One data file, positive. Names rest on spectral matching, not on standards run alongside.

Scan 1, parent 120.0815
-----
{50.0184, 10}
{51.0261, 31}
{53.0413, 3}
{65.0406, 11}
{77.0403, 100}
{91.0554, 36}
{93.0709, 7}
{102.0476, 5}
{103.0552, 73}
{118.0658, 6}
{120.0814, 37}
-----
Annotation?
Composition C8H10N+; not identified further. Retention 105 s.
Fragment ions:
- 77.0403 = C6H5+ (C2H5N lost)
- 91.0554 = C7H7+ (CH3N lost)
- 93.0709 = C7H9+ (HCN lost)
- 103.0552 = C8H7+ (NH3 lost)
- 120.0814 = precursor

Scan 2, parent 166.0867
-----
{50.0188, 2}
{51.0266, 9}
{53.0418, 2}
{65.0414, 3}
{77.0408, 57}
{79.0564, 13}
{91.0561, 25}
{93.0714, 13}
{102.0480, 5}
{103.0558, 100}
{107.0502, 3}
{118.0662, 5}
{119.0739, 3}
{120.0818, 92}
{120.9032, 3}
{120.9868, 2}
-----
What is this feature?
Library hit: Phenylalanine; C9H11NO2; [M+H]+; NC(Cc1ccccc1)C(=O)O. Retention 107 s.
Fragment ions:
- 93.0714 = C7H9+ from *Cc1ccccc1
- 103.0558 = C8H7+ (CH5NO2 lost)
- 107.0502 = C7H7O+ (C2H5NO lost)
- 118.0662 = C8H8N+ (CH4O2 lost)
- 120.0818 = C8H10N+ phenylalanine immonium

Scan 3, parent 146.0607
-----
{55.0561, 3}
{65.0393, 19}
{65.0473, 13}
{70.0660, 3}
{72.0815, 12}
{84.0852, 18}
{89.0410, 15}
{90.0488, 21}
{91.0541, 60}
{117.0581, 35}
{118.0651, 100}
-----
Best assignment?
Composition C9H8NO+; not identified further. Possibly formed in the source. Retention 117 s.
Fragment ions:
- 65.0393 = C5H5+ (C4H3NO lost)
- 91.0541 = C7H7+ (C2HNO lost)
- 118.0651 = C8H8N+ (CO lost)

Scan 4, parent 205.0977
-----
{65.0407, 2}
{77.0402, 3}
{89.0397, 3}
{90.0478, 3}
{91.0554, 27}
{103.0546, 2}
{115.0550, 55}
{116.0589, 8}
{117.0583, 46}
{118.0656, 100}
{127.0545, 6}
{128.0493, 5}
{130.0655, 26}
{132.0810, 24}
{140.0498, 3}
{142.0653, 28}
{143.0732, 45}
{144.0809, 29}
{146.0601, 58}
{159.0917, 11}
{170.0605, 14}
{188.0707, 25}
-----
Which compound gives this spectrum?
[M+H]+, C11H12N2O2, NC(Cc1c[nH]c2ccccc12)C(=O)O, Tryptophan [level 2]. Retention 120 s.
Fragment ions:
- 91.0554 = C7H7+
- 115.0550 = C9H7+ (C2H6N2O2 lost)
- 118.0656 = C8H8N+ from *c1c[nH]c2ccccc12
- 127.0545 = C10H7+ (CH6N2O2 lost)
- 130.0655 = C9H8N+ indolylmethyl (quinolinium)
- 132.0810 = C9H10N+ from *Cc1c[nH]c2ccccc12
- 142.0653 = C10H8N+ (CH5NO2 lost)
- 144.0809 = C10H10N+ (CH3NO2 lost)
- 146.0601 = C9H8NO+ (C2H5NO lost)
- 159.0917 = C10H11N2+ tryptophan immonium
- 170.0605 = C11H8NO+ (H2O + NH3 lost)
- 188.0707 = C11H10NO2+ (NH3 lost)

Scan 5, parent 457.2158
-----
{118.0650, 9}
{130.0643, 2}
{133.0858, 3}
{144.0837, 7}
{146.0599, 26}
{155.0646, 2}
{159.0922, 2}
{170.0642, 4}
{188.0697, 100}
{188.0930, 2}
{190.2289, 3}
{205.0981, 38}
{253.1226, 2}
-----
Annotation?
No annotation. Retention 122 s.

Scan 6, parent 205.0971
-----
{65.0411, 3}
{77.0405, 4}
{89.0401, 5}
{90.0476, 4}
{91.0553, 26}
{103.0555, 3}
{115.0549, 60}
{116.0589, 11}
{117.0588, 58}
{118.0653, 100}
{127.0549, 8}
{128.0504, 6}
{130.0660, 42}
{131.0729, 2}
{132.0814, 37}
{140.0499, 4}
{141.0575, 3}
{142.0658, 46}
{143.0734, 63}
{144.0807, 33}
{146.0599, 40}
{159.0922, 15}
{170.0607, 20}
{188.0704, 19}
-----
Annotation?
[M+H]+ of Tryptophan (C11H12N2O2); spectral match. NC(Cc1c[nH]c2ccccc12)C(=O)O Co-elutes with scan 5, which gives this ion as a fragment: possibly formed in the source. Retention 124 s.
Fragment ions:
- 89.0401 = C7H5+
- 91.0553 = C7H7+
- 103.0555 = C8H7+
- 115.0549 = C9H7+ (C2H6N2O2 lost)
- 118.0653 = C8H8N+ from *c1c[nH]c2ccccc12
- 127.0549 = C10H7+ (CH6N2O2 lost)
- 128.0504 = C9H6N+ (C2H7NO2 lost)
- 130.0660 = C9H8N+ indolylmethyl (quinolinium)
- 132.0814 = C9H10N+ from *Cc1c[nH]c2ccccc12
- 140.0499 = C10H6N+ (CH7NO2 lost)
- 142.0658 = C10H8N+ (CH5NO2 lost)
- 144.0807 = C10H10N+ (CH3NO2 lost)
- 146.0599 = C9H8NO+ (C2H5NO lost)
- 159.0922 = C10H11N2+ tryptophan immonium
- 170.0607 = C11H8NO+ (H2O + NH3 lost)

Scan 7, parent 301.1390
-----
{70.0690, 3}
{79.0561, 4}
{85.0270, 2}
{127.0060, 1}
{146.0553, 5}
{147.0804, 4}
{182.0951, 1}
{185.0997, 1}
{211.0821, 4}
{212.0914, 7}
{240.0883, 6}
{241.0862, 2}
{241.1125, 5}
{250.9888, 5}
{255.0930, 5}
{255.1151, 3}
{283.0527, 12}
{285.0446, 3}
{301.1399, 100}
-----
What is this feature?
No annotation. Retention 133 s.

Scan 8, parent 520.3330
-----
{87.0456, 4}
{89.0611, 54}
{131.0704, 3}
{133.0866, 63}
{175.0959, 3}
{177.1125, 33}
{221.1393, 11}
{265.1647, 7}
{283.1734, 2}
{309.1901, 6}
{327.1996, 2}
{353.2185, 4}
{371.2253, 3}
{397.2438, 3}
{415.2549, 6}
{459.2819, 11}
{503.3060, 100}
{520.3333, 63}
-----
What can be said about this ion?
Tentative: undecaethylene glycol (C22H46O12, [M+NH4]+), C(COCCOCCOCCOCCOCCO)OCCOCCOCCOCCOCCO, or a close isomer. Retention 143 s.
Fragment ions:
- 87.0456 = C4H7O2+
- 89.0611 = C4H9O2+
- 131.0704 = C6H11O3+
- 133.0866 = C6H13O3+
- 175.0959 = C8H15O4+
- 177.1125 = C8H17O4+
- 221.1393 = C10H21O5+
- 503.3060 = C22H47O12+ (NH3 lost)
- 520.3333 = precursor

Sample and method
Organism or sample type: Homo sapiens
Instrument: Q-Tof Premier
Study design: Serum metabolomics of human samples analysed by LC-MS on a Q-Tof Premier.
Material: serum
Method: Q-Tof Premier
Data set: serum metabolomics
